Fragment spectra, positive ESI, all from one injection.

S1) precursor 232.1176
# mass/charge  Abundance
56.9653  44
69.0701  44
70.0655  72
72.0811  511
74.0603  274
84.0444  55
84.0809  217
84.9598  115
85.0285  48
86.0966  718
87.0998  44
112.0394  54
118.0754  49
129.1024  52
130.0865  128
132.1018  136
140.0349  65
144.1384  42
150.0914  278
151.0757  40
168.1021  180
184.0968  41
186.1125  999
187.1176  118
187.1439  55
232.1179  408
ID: Likely formula C10H17NO5 ([M+H]+, ion C10H18NO5+). Estimated probability 0.96. Retention 1.1 min.
Peak formulas, by exact mass: 232.1179 C10H18NO5+ precursor; 186.1125 C9H16NO3+ (loss of CH2O2); 184.0968 C9H14NO3+ (loss of CH4O2); 168.1021 C9H14NO2+ (loss of CH2O2 + H2O); 151.0757 C9H11O2+ (loss of CH7NO3); 150.0914 C9H12NO+ (loss of CH6O4); 144.1384 C8H18NO+ (loss of C2O4); 132.1018 C6H14NO2+ (loss of C4H4O3); 130.0865 C6H12NO2+ (loss of C4H6O3); 112.0394 C5H6NO2+ (loss of C5H12O3); 86.0966 C5H12N+ (loss of C5H6O5); 85.0285 C4H5O2+ (loss of C6H13NO3); 84.0809 C5H10N+ (loss of C5H8O5); 84.0444 C4H6NO+ (loss of C6H12O4); 74.0603 C3H8NO+ (loss of C7H10O4); 72.0811 C4H10N+ (loss of C6H8O5); 70.0655 C4H8N+ (loss of C6H10O5); 69.0701 C5H9+ (loss of C5H9NO5)

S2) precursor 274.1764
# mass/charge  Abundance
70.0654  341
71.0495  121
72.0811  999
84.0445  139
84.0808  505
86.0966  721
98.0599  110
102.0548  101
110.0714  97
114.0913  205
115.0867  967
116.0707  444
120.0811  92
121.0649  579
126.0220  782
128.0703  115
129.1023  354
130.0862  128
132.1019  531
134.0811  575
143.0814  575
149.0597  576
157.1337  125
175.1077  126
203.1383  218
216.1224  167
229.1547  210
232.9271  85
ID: Likely formula C12H23N3O4 ([M+H]+, ion C12H24N3O4+). Estimated probability 0.98. Retention 1.1 min.
Peak formulas, by exact mass: 229.1547 C11H21N2O3+ (loss of CH3NO); 216.1224 C10H18NO4+ (loss of C2H6N2); 203.1383 C9H19N2O3+ (loss of C3H5NO); 175.1077 C7H15N2O3+ (loss of C5H9NO); 157.1337 C8H17N2O+ (loss of C4H7NO3); 149.0597 C9H9O2+ (loss of C3H15N3O2); 143.0814 C6H11N2O2+ (loss of C6H13NO2); 134.0811 C5H12NO3+ (loss of C7H12N2O); 132.1019 C6H14NO2+ (loss of C6H10N2O2); 130.0862 C6H12NO2+ (loss of C6H12N2O2); 129.1023 C6H13N2O+ (loss of C6H11NO3); 128.0703 C6H10NO2+ (loss of C6H14N2O2); 121.0649 C8H9O+ (loss of C4H15N3O3); 120.0811 C8H10N+ (loss of C4H14N2O4); 116.0707 C5H10NO2+ (loss of C7H14N2O2); 115.0867 C5H11N2O+ (loss of C7H13NO3); 114.0913 C6H12NO+ (loss of C6H12N2O3); 110.0714 C5H8N3+ (loss of C7H16O4); 102.0548 C4H8NO2+ (loss of C8H16N2O2); 98.0599 C5H8NO+ (loss of C7H16N2O3); 86.0966 C5H12N+ (loss of C7H12N2O4); 84.0808 C5H10N+ (loss of C7H14N2O4); 84.0445 C4H6NO+ (loss of C8H18N2O3); 72.0811 C4H10N+; 71.0495 C4H7O+; 70.0654 C4H8N+

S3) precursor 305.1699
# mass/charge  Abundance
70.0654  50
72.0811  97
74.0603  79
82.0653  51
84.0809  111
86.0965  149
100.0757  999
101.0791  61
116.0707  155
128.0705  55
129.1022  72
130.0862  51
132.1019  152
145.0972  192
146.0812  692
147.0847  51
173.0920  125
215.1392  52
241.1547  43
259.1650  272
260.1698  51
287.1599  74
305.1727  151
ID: Likely formula C13H24N2O6 ([M+H]+, ion C13H25N2O6+). Estimated probability 0.98. Retention 1.1 min.
Peak formulas, by exact mass: 305.1727 C13H25N2O6+ precursor; 287.1599 C13H23N2O5+ (loss of H2O); 259.1650 C12H23N2O4+ (loss of CH2O2); 241.1547 C12H21N2O3+ (loss of CH2O2 + H2O); 215.1392 C10H19N2O3+ (loss of C3H6O3); 173.0920 C7H13N2O3+ (loss of C6H12O3); 146.0812 C6H12NO3+ (loss of C7H13NO3); 145.0972 C6H13N2O2+ (loss of C7H12O4); 132.1019 C6H14NO2+ (loss of C7H11NO4); 130.0862 C6H12NO2+ (loss of C7H13NO4); 129.1022 C6H13N2O+ (loss of C7H12O5); 128.0705 C6H10NO2+ (loss of C7H15NO4); 116.0707 C5H10NO2+ (loss of C8H15NO4); 100.0757 C5H10NO+; 86.0965 C5H12N+; 84.0809 C5H10N+; 82.0653 C5H8N+; 74.0603 C3H8NO+; 72.0811 C4H10N+; 70.0654 C4H8N+
Possible structures for C13H24N2O6 [M+H]+ (probability): 5% CCC(C)C(NC(=O)C(NC(C)C(=O)O)C(C)O)C(=O)O (in silico); 5% CCC(C)C(NC(=O)C(C)NC(C(=O)O)C(C)O)C(=O)O (in silico); 90% something else

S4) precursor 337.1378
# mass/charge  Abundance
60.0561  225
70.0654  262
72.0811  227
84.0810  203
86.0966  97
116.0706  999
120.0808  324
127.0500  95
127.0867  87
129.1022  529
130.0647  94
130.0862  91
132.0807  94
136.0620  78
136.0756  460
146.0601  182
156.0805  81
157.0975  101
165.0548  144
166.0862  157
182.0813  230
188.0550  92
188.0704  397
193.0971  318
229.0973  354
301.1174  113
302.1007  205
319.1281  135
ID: Likely formula C16H20N2O6 ([M+H]+, ion C16H21N2O6+). Estimated probability 0.92. Retention 1.1 min.
Peak formulas, by exact mass: 319.1281 C16H19N2O5+ (loss of H2O); 302.1007 C16H16NO5+ (loss of H2O + NH3); 301.1174 C16H17N2O4+ (loss of 2 H2O); 229.0973 C13H13N2O2+ (loss of C3H8O4); 193.0971 C10H13N2O2+ (loss of C6H8O4); 188.0704 C11H10NO2+ (loss of C5H11NO4); 188.0550 C7H10NO5+ (loss of C9H11NO); 182.0813 C9H12NO3+ (loss of C7H9NO3); 166.0862 C9H12NO2+ (loss of C7H9NO4); 165.0548 C9H9O3+ (loss of C7H12N2O3); 157.0975 C7H13N2O2+ (loss of C9H8O4); 156.0805 C11H10N+ (loss of C5H11NO6); 146.0601 C9H8NO+ (loss of C7H13NO5); 136.0756 C8H10NO+; 132.0807 C9H10N+; 130.0862 C6H12NO2+; 130.0647 C9H8N+; 129.1022 C6H13N2O+; 127.0867 C6H11N2O+; 127.0500 C5H7N2O2+; 120.0808 C8H10N+; 116.0706 C5H10NO2+; 86.0966 C5H12N+; 84.0810 C5H10N+; 72.0811 C4H10N+; 70.0654 C4H8N+

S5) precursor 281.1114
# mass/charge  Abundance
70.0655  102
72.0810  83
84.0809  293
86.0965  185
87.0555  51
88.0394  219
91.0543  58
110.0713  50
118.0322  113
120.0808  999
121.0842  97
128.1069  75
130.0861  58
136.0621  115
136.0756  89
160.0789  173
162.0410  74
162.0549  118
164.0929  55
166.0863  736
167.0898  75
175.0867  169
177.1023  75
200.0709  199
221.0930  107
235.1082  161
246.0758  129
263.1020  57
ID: [M+H]+ of C13H16N2O5. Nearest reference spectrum Asp-Phe, NC(CC(=O)O)C(=O)NC(Cc1ccccc1)C(=O)O; the fit is partial, so an isomer is as likely. Retention 1.1 min.
Peak formulas, by exact mass: 263.1020 C13H15N2O4+ (loss of H2O); 246.0758 C13H12NO4+ (loss of H2O + NH3); 235.1082 C12H15N2O3+ (loss of CH2O2); 221.0930 C11H13N2O3+ (loss of C2H4O2); 200.0709 C12H10NO2+ (loss of CH7NO3); 175.0867 C10H11N2O+ (loss of C3H6O4); 166.0863 C9H12NO2+ (loss of C4H5NO3); 120.0808 C8H10N+ (loss of C5H7NO5); 91.0543 C7H7+ (loss of C6H10N2O5); 88.0394 C3H6NO2+ (loss of C10H11NO3)

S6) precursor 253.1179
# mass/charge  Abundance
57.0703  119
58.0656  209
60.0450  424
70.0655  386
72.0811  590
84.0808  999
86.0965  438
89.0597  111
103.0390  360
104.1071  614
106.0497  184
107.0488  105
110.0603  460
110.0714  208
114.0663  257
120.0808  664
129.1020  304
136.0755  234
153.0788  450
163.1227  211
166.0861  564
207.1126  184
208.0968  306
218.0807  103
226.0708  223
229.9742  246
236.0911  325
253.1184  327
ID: Likely formula C12H16N2O4 ([M+H]+, ion C12H17N2O4+). Estimated probability 0.82. Retention 1.1 min.
Peak formulas, by exact mass: 253.1184 C12H17N2O4+ precursor; 236.0911 C12H14NO4+ (loss of NH3); 218.0807 C12H12NO3+ (loss of H2O + NH3); 208.0968 C11H14NO3+ (loss of CH3NO); 207.1126 C11H15N2O2+ (loss of CH2O2); 166.0861 C9H12NO2+ (loss of C3H5NO2); 163.1227 C10H15N2+ (loss of C2H2O4); 153.0788 C8H11NO2+•; 136.0755 C8H10NO+ (loss of C4H7NO3); 129.1020 C6H13N2O+ (loss of C6H4O3); 120.0808 C8H10N+ (loss of C4H7NO4); 110.0603 C6H8NO+ (loss of C6H9NO3); 107.0488 C7H7O+ (loss of C5H10N2O3); 106.0497 C3H8NO3+ (loss of C9H9NO); 103.0390 C4H7O3+ (loss of C8H10N2O); 89.0597 C4H9O2+ (loss of C8H8N2O2); 86.0965 C5H12N+ (loss of C7H5NO4); 84.0808 C5H10N+ (loss of C7H7NO4); 72.0811 C4H10N+ (loss of C8H7NO4); 70.0655 C4H8N+ (loss of C8H9NO4); 60.0450 C2H6NO+ (loss of C10H11NO3); 58.0656 C3H8N+ (loss of C9H9NO4); 57.0703 C4H9+ (loss of C8H8N2O4)
Possible structures for C12H16N2O4 [M+H]+ (probability): 9% Ser-phe, NC(CO)C(=O)NC(Cc1ccccc1)C(=O)O; 6% H-Phe-Ser-OH, NC(Cc1ccccc1)C(=O)NC(CO)C(=O)O; 85% something else

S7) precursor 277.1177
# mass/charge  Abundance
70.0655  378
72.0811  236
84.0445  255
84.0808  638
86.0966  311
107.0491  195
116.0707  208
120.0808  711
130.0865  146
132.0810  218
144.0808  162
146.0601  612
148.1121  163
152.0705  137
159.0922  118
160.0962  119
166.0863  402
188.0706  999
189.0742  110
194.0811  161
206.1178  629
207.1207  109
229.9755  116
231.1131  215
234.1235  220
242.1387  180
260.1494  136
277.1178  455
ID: Ion formula C14H17N2O4+; adduct and structure open. Estimated probability 0.98. Retention 1.1 min.
Peak formulas, by exact mass: 277.1178 C14H17N2O4+ precursor; 231.1131 C13H15N2O2+ (loss of CH2O2); 206.1178 C12H16NO2+ (loss of C2HNO2); 194.0811 C10H12NO3+ (loss of C4H5NO); 188.0706 C11H10NO2+ (loss of C3H7NO2); 166.0863 C9H12NO2+ (loss of C5H5NO2); 159.0922 C10H11N2+ (loss of C4H6O4); 152.0705 C8H10NO2+ (loss of C6H7NO2); 148.1121 C10H14N+ (loss of C4H3NO4); 146.0601 C9H8NO+ (loss of C5H9NO3); 144.0808 C10H10N+ (loss of C4H7NO4); 132.0810 C9H10N+ (loss of C5H7NO4); 130.0865 C6H12NO2+ (loss of C8H5NO2); 120.0808 C8H10N+ (loss of C6H7NO4); 116.0707 C5H10NO2+ (loss of C9H7NO2); 107.0491 C7H7O+ (loss of C7H10N2O3); 86.0966 C5H12N+ (loss of C9H5NO4); 84.0808 C5H10N+ (loss of C9H7NO4); 84.0445 C4H6NO+ (loss of C10H11NO3); 72.0811 C4H10N+; 70.0655 C4H8N+

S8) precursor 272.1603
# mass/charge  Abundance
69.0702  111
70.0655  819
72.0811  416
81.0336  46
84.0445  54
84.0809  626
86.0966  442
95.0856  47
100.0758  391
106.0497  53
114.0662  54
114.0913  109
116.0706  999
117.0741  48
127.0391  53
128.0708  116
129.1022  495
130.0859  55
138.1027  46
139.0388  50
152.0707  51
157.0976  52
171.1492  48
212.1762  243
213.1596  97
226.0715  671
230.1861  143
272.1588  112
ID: Ion formula C12H22N3O4+; adduct and structure open. This ion alone may not settle the call. Estimated probability 0.92. Retention 1.2 min.
Peak formulas, by exact mass: 272.1588 C12H22N3O4+ precursor; 213.1596 C11H21N2O2+ (loss of CHNO2); 171.1492 C9H19N2O+ (loss of C3H3NO3); 157.0976 C7H13N2O2+ (loss of C5H9NO2); 152.0707 C8H10NO2+ (loss of C4H12N2O2); 139.0388 C7H7O3+ (loss of C5H15N3O); 138.1027 C7H12N3+ (loss of C5H10O4); 130.0859 C6H12NO2+ (loss of C6H10N2O2); 129.1022 C6H13N2O+ (loss of C6H9NO3); 128.0708 C6H10NO2+ (loss of C6H12N2O2); 127.0391 C6H7O3+ (loss of C6H15N3O); 116.0706 C5H10NO2+ (loss of C7H12N2O2); 114.0913 C6H12NO+ (loss of C6H10N2O3); 114.0662 C4H8N3O+ (loss of C8H14O3); 106.0497 C3H8NO3+ (loss of C9H14N2O); 100.0758 C5H10NO+ (loss of C7H12N2O3); 95.0856 C7H11+ (loss of C5H11N3O4); 86.0966 C5H12N+ (loss of C7H10N2O4); 84.0809 C5H10N+ (loss of C7H12N2O4); 84.0445 C4H6NO+ (loss of C8H16N2O3); 81.0336 C5H5O+ (loss of C7H17N3O3); 72.0811 C4H10N+; 70.0655 C4H8N+; 69.0702 C5H9+

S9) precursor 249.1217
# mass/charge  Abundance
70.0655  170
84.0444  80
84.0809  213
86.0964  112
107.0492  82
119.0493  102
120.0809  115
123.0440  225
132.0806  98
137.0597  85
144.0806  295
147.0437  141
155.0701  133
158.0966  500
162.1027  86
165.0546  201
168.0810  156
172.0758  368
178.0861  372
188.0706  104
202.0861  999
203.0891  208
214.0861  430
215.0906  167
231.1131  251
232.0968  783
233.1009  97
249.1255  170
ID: Ion formula C13H17N2O3+; adduct and structure open. Estimated probability 0.99. Retention 1.2 min.
Peak formulas, by exact mass: 249.1255 C13H17N2O3+ precursor; 232.0968 C13H14NO3+ (loss of NH3); 231.1131 C13H15N2O2+ (loss of H2O); 214.0861 C13H12NO2+ (loss of H2O + NH3); 202.0861 C12H12NO2+ (loss of CH5NO); 188.0706 C11H10NO2+ (loss of C2H7NO); 178.0861 C10H12NO2+ (loss of C3H5NO); 172.0758 C11H10NO+ (loss of C2H7NO2); 168.0810 C12H10N+ (loss of CH7NO3); 165.0546 C9H9O3+ (loss of C4H8N2); 158.0966 C11H12N+ (loss of C2H5NO3); 155.0701 C8H11O3+ (loss of C5H6N2); 147.0437 C9H7O2+ (loss of C4H10N2O); 144.0806 C10H10N+ (loss of C3H7NO3); 137.0597 C8H9O2+ (loss of C5H8N2O); 132.0806 C9H10N+ (loss of C4H7NO3); 123.0440 C7H7O2+ (loss of C6H10N2O); 120.0809 C8H10N+ (loss of C5H7NO3); 119.0493 C8H7O+ (loss of C5H10N2O2); 107.0492 C7H7O+ (loss of C6H10N2O2); 86.0964 C5H12N+ (loss of C8H5NO3); 84.0809 C5H10N+ (loss of C8H7NO3); 84.0444 C4H6NO+ (loss of C9H11NO2); 70.0655 C4H8N+ (loss of C9H9NO3)

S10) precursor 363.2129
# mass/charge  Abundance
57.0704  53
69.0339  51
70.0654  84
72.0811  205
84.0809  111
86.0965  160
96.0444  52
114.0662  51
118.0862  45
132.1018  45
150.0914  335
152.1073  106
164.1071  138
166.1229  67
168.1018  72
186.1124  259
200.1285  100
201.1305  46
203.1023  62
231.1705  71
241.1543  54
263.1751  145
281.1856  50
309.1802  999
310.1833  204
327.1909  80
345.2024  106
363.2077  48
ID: Likely formula C16H30N2O7 ([M+H]+, ion C16H31N2O7+). Estimated probability 0.73. Retention 1.2 min.
Peak formulas, by exact mass: 345.2024 C16H29N2O6+ (loss of H2O); 327.1909 C16H27N2O5+ (loss of 2 H2O); 309.1802 C16H25N2O4+ (loss of 3 H2O); 281.1856 C15H25N2O3+ (loss of CH6O4); 263.1751 C15H23N2O2+ (loss of CH8O5); 241.1543 C12H21N2O3+ (loss of C4H10O4); 231.1705 C11H23N2O3+ (loss of C5H8O4); 203.1023 C8H15N2O4+ (loss of C8H16O3); 200.1285 C10H18NO3+ (loss of C6H13NO4); 186.1124 C9H16NO3+ (loss of C7H15NO4); 168.1018 C9H14NO2+ (loss of C7H17NO5); 166.1229 C10H16NO+ (loss of C6H15NO6); 164.1071 C10H14NO+ (loss of C6H17NO6); 152.1073 C9H14NO+; 150.0914 C9H12NO+; 132.1018 C6H14NO2+; 118.0862 C5H12NO2+; 96.0444 C5H6NO+; 86.0965 C5H12N+; 84.0809 C5H10N+; 72.0811 C4H10N+; 70.0654 C4H8N+; 69.0339 C4H5O+; 57.0704 C4H9+

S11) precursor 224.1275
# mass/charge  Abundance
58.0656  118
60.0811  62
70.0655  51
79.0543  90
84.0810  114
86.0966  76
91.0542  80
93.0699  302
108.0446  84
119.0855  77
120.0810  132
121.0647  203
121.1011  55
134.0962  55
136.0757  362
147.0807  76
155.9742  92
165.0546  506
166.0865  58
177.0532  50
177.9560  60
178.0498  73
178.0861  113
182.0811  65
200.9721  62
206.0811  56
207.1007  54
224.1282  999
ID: Ion formula C12H18NO3+; adduct and structure open. Estimated probability 1.00. Retention 1.2 min.
Peak formulas, by exact mass: 224.1282 C12H18NO3+ precursor; 207.1007 C12H15O3+ (loss of NH3); 182.0811 C9H12NO3+ (loss of C3H6); 178.0861 C10H12NO2+ (loss of C2H6O); 166.0865 C9H12NO2+ (loss of C3H6O); 165.0546 C9H9O3+ (loss of C3H9N); 147.0807 C10H11O+ (loss of C2H7NO2); 136.0757 C8H10NO+ (loss of C4H8O2); 134.0962 C9H12N+ (loss of C3H6O3); 121.0647 C8H9O+ (loss of C4H9NO2); 120.0810 C8H10N+ (loss of C4H8O3); 119.0855 C9H11+ (loss of C3H7NO3); 108.0446 C6H6NO+ (loss of C6H12O2); 93.0699 C7H9+ (loss of C5H9NO3); 91.0542 C7H7+ (loss of C5H11NO3); 86.0966 C5H12N+ (loss of C7H6O3); 84.0810 C5H10N+ (loss of C7H8O3); 79.0543 C6H7+ (loss of C6H11NO3); 70.0655 C4H8N+ (loss of C8H10O3); 60.0811 C3H10N+ (loss of C9H8O3); 58.0656 C3H8N+ (loss of C9H10O3)

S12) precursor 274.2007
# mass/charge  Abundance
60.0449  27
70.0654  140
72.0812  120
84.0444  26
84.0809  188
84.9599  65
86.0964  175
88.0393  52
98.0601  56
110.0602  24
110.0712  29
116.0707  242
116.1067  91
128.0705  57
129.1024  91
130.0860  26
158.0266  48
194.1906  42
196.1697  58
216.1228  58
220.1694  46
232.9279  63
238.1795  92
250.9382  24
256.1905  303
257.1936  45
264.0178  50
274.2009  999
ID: Likely formula C14H27NO4 ([M+H]+, ion C14H28NO4+). Estimated probability 0.91. Retention 1.2 min.
Peak formulas, by exact mass: 274.2009 C14H28NO4+ precursor; 256.1905 C14H26NO3+ (loss of H2O); 238.1795 C14H24NO2+ (loss of 2 H2O); 220.1694 C14H22NO+ (loss of 3 H2O); 216.1228 C10H18NO4+ (loss of C4H10); 196.1697 C12H22NO+ (loss of C2H6O3); 194.1906 C13H24N+ (loss of CH4O4); 130.0860 C6H12NO2+ (loss of C8H16O2); 128.0705 C6H10NO2+ (loss of C8H18O2); 116.1067 C6H14NO+ (loss of C8H14O3); 116.0707 C5H10NO2+ (loss of C9H18O2); 110.0602 C6H8NO+ (loss of C8H20O3); 98.0601 C5H8NO+ (loss of C9H20O3); 88.0393 C3H6NO2+ (loss of C11H22O2); 86.0964 C5H12N+ (loss of C9H16O4); 84.0809 C5H10N+ (loss of C9H18O4); 84.0444 C4H6NO+ (loss of C10H22O3); 72.0812 C4H10N+; 70.0654 C4H8N+; 60.0449 C2H6NO+

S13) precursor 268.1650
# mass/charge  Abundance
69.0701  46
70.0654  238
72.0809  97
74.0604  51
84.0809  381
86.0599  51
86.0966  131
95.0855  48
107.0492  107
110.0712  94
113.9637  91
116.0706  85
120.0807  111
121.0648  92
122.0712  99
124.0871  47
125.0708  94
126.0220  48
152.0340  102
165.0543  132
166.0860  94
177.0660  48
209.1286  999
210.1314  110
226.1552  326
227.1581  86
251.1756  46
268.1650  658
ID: Tentative composition C13H22N3O3+. Estimated probability 0.74. Retention 1.2 min.
Peak formulas, by exact mass: 268.1650 C13H22N3O3+ precursor; 226.1552 C11H20N3O2+ (loss of C2H2O); 209.1286 C11H17N2O2+ (loss of C2H5NO); 166.0860 C9H12NO2+ (loss of C4H10N2O); 165.0543 C9H9O3+ (loss of C4H13N3); 152.0340 C7H6NO3+ (loss of C6H16N2); 125.0708 C6H9N2O+ (loss of C7H13NO2); 124.0871 C6H10N3+ (loss of C7H12O3); 122.0712 C6H8N3+ (loss of C7H14O3); 121.0648 C8H9O+ (loss of C5H13N3O2); 120.0807 C8H10N+ (loss of C5H12N2O3); 116.0706 C5H10NO2+ (loss of C8H12N2O); 110.0712 C5H8N3+ (loss of C8H14O3); 107.0492 C7H7O+ (loss of C6H15N3O2); 95.0855 C7H11+ (loss of C6H11N3O3); 86.0966 C5H12N+ (loss of C8H10N2O3); 86.0599 C4H8NO+ (loss of C9H14N2O2); 84.0809 C5H10N+ (loss of C8H12N2O3); 74.0604 C3H8NO+ (loss of C10H14N2O2); 72.0809 C4H10N+ (loss of C9H12N2O3); 70.0654 C4H8N+ (loss of C9H14N2O3); 69.0701 C5H9+ (loss of C8H13N3O3)

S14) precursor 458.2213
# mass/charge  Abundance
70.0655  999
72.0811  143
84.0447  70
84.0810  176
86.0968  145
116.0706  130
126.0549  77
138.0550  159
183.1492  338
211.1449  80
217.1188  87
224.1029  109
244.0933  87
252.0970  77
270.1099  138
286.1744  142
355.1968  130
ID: Likely formula C19H31N5O8 ([M+H]+, ion C19H32N5O8+). Estimated probability 0.96. Retention 1.3 min.
Peak formulas, by exact mass: 355.1968 C16H27N4O5+ (loss of C3H5NO3); 252.0970 C11H14N3O4+; 244.0933 C9H14N3O5+; 224.1029 C10H14N3O3+; 217.1188 C9H17N2O4+; 211.1449 C11H19N2O2+; 183.1492 C10H19N2O+; 138.0550 C7H8NO2+; 126.0549 C6H8NO2+; 116.0706 C5H10NO2+; 86.0968 C5H12N+; 84.0810 C5H10N+; 84.0447 C4H6NO+; 72.0811 C4H10N+; 70.0655 C4H8N+

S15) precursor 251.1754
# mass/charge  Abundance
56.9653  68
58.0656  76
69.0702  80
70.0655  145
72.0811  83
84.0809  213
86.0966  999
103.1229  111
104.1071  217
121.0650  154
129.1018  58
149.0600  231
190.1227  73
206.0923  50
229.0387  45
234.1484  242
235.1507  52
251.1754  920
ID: Likely formula C14H22N2O2 ([M+H]+, ion C14H23N2O2+). Estimated probability 0.72. Retention 1.3 min.
Peak formulas, by exact mass: 251.1754 C14H23N2O2+ precursor; 234.1484 C14H20NO2+ (loss of NH3); 190.1227 C12H16NO+ (loss of C2H7NO); 149.0600 C9H9O2+ (loss of C5H14N2); 129.1018 C6H13N2O+ (loss of C8H10O); 121.0650 C8H9O+ (loss of C6H14N2O); 104.1071 C5H14NO+ (loss of C9H9NO); 103.1229 C5H15N2+ (loss of C9H8O2); 86.0966 C5H12N+ (loss of C9H11NO2); 84.0809 C5H10N+ (loss of C9H13NO2); 72.0811 C4H10N+ (loss of C10H13NO2); 70.0655 C4H8N+ (loss of C10H15NO2); 69.0702 C5H9+ (loss of C9H14N2O2); 58.0656 C3H8N+ (loss of C11H15NO2)
Possible structures for C14H22N2O2 [M+H]+ (probability): 6% NCCCCCNC(=O)CCc1ccccc1O (in silico); 5% NCCCCCNC(=O)CCc1ccc(O)cc1 (in silico); 89% something else

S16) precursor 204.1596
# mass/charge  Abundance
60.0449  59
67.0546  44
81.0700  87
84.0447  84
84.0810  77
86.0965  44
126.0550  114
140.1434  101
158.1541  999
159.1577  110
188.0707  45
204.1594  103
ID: Likely formula C10H21NO3 ([M+H]+, ion C10H22NO3+). Estimated probability 0.90. Retention 1.3 min.
Peak formulas, by exact mass: 204.1594 C10H22NO3+ precursor; 158.1541 C9H20NO+ (loss of CH2O2); 140.1434 C9H18N+ (loss of CH2O2 + H2O); 86.0965 C5H12N+ (loss of C5H10O3); 84.0810 C5H10N+ (loss of C5H12O3); 84.0447 C4H6NO+ (loss of C6H16O2); 81.0700 C6H9+ (loss of C4H13NO3); 67.0546 C5H7+ (loss of C5H15NO3); 60.0449 C2H6NO+ (loss of C8H16O2)
Possible structures for C10H21NO3 [M+H]+ (probability): 16% NC(CCCCCCCCO)C(=O)O (in silico); 5% 2-amino-3-hydroxydecanoic acid, CCCCCCCC(O)C(N)C(=O)O; 79% something else

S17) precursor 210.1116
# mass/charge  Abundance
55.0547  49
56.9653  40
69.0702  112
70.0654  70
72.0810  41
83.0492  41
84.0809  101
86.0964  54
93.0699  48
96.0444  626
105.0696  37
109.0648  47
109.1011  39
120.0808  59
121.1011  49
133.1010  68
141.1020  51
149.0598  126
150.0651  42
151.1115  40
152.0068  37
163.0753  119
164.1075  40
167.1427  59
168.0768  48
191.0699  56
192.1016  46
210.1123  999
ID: Ion formula C11H16NO3+; adduct and structure open. Estimated probability 0.99. Retention 1.3 min.
Peak formulas, by exact mass: 210.1123 C11H16NO3+ precursor; 192.1016 C11H14NO2+ (loss of H2O); 164.1075 C10H14NO+ (loss of CH2O2); 163.0753 C10H11O2+ (loss of CH5NO); 151.1115 C10H15O+ (loss of CHNO2); 149.0598 C9H9O2+ (loss of C2H7NO); 120.0808 C8H10N+ (loss of C3H6O3); 109.1011 C8H13+ (loss of C3H3NO3); 109.0648 C7H9O+ (loss of C4H7NO2); 105.0696 C8H9+ (loss of C3H7NO3); 96.0444 C5H6NO+ (loss of C6H10O2); 93.0699 C7H9+ (loss of C4H7NO3); 86.0964 C5H12N+ (loss of C6H4O3); 84.0809 C5H10N+ (loss of C6H6O3); 83.0492 C5H7O+ (loss of C6H9NO2); 72.0810 C4H10N+ (loss of C7H6O3); 70.0654 C4H8N+ (loss of C7H8O3); 69.0702 C5H9+ (loss of C6H7NO3); 55.0547 C4H7+ (loss of C7H9NO3)

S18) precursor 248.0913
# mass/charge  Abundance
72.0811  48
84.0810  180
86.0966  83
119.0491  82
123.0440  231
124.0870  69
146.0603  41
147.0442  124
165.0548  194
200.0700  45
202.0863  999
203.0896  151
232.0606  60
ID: Likely formula C13H13NO4 ([M+H]+, ion C13H14NO4+). Estimated probability 0.85. Retention 1.3 min.
Peak formulas, by exact mass: 232.0606 C12H10NO4+ (loss of CH4); 202.0863 C12H12NO2+ (loss of CH2O2); 200.0700 C12H10NO2+ (loss of CH4O2); 165.0548 C9H9O3+ (loss of C4H5NO); 147.0442 C9H7O2+ (loss of C4H7NO2); 146.0603 C9H8NO+ (loss of C4H6O3); 123.0440 C7H7O2+ (loss of C6H7NO2); 119.0491 C8H7O+ (loss of C5H7NO3); 84.0810 C5H10N+ (loss of C8H4O4)
Possible structures for C13H13NO4 [M+H]+ (probability): 40% 2-(but-2-ynoylamino)-3-(4-hydroxyphenyl)propanoic acid, CC#CC(=O)NC(Cc1ccc(O)cc1)C(=O)O; 60% something else

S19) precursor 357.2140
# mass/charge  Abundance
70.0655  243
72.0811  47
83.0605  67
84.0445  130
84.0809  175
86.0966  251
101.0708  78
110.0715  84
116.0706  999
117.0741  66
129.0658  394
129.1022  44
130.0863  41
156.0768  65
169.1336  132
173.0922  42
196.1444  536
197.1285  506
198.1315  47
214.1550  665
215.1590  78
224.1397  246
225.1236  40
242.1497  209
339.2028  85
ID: Likely formula C16H28N4O5 ([M+H]+, ion C16H29N4O5+). Likely class: Carboxylic acids and derivatives. Estimated probability 0.97. Retention 1.4 min.
Peak formulas, by exact mass: 339.2028 C16H27N4O4+ (loss of H2O); 242.1497 C11H20N3O3+ (loss of C5H9NO2); 225.1236 C11H17N2O3+ (loss of C5H12N2O2); 224.1397 C11H18N3O2+ (loss of C5H11NO3); 214.1550 C10H20N3O2+ (loss of C6H9NO3); 197.1285 C10H17N2O2+ (loss of C6H12N2O3); 196.1444 C10H18N3O+ (loss of C6H11NO4); 173.0922 C7H13N2O3+ (loss of C9H16N2O2); 169.1336 C9H17N2O+ (loss of C7H12N2O4); 156.0768 C6H10N3O2+; 130.0863 C6H12NO2+; 129.1022 C6H13N2O+; 129.0658 C5H9N2O2+; 116.0706 C5H10NO2+; 110.0715 C5H8N3+; 101.0708 C4H9N2O+; 86.0966 C5H12N+; 84.0809 C5H10N+; 84.0445 C4H6NO+; 83.0605 C4H7N2+; 72.0811 C4H10N+; 70.0655 C4H8N+
Possible structures for C16H28N4O5 [M+H]+ (probability): 46% Gln-Leu-Pro, CC(C)CC(NC(=O)C(N)CCC(N)=O)C(=O)N1CCCC1C(=O)O; 12% Gln-Ile-Pro, CCC(C)C(NC(=O)C(N)CCC(N)=O)C(=O)N1CCCC1C(=O)O; 42% something else

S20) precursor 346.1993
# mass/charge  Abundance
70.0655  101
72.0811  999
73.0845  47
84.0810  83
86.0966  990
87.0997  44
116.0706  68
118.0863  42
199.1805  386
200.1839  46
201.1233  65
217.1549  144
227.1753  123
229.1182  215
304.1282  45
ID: Likely formula C15H27N3O6 ([M+H]+, ion C15H28N3O6+). Estimated probability 0.96. Retention 1.4 min.
Peak formulas, by exact mass: 229.1182 C10H17N2O4+ (loss of C5H11NO2); 227.1753 C12H23N2O2+ (loss of C3H5NO4); 217.1549 C10H21N2O3+ (loss of C5H7NO3); 201.1233 C9H17N2O3+ (loss of C6H11NO3); 199.1805 C11H23N2O+ (loss of C4H5NO5); 118.0863 C5H12NO2+; 116.0706 C5H10NO2+; 86.0966 C5H12N+; 84.0810 C5H10N+; 72.0811 C4H10N+; 70.0655 C4H8N+

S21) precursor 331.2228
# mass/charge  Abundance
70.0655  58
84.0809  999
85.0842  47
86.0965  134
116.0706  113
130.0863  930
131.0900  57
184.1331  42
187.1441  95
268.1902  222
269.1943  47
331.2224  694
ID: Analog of Lys-C8:0 (CCCCCCCC(=O)NC(CCCCN)C(=O)O); mass difference +58.0055, +C2H2O2. Formula C16H30N2O5, [M+H]+. The formula is firmer than the structure. Retention 1.4 min.
Peak formulas, by exact mass: 331.2224 C16H31N2O5+ precursor; 268.1902 C15H26NO3+ (loss of CH5NO2); 184.1331 C10H18NO2+ (loss of C6H13NO3); 130.0863 C6H12NO2+; 116.0706 C5H10NO2+; 86.0965 C5H12N+; 84.0809 C5H10N+; 70.0655 C4H8N+

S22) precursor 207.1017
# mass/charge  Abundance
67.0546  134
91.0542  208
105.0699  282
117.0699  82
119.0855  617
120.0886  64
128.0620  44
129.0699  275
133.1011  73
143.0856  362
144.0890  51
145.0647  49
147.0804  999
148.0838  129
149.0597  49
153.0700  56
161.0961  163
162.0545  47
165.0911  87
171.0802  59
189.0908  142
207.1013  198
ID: Ion formula C12H15O3+; adduct and structure open. Estimated probability 1.00. Retention 1.4 min.
Peak formulas, by exact mass: 207.1013 C12H15O3+ precursor; 189.0908 C12H13O2+ (loss of H2O); 171.0802 C12H11O+ (loss of 2 H2O); 165.0911 C10H13O2+ (loss of C2H2O); 161.0961 C11H13O+ (loss of CH2O2); 153.0700 C12H9+ (loss of 3 H2O); 149.0597 C9H9O2+ (loss of C3H6O); 147.0804 C10H11O+ (loss of C2H4O2); 145.0647 C10H9O+ (loss of C2H6O2); 143.0856 C11H11+ (loss of CH2O2 + H2O); 129.0699 C10H9+ (loss of C2H6O3); 119.0855 C9H11+ (loss of C3H4O3); 117.0699 C9H9+ (loss of C3H6O3); 105.0699 C8H9+ (loss of C4H6O3); 91.0542 C7H7+ (loss of C5H8O3); 67.0546 C5H7+ (loss of C7H8O3)

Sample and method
Species: Mus musculus
Acquired on: Q Exactive
Study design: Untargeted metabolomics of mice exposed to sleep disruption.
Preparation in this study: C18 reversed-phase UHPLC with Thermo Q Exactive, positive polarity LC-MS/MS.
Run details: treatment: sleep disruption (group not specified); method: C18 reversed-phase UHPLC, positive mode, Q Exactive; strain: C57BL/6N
Project: ONR MouseStudy
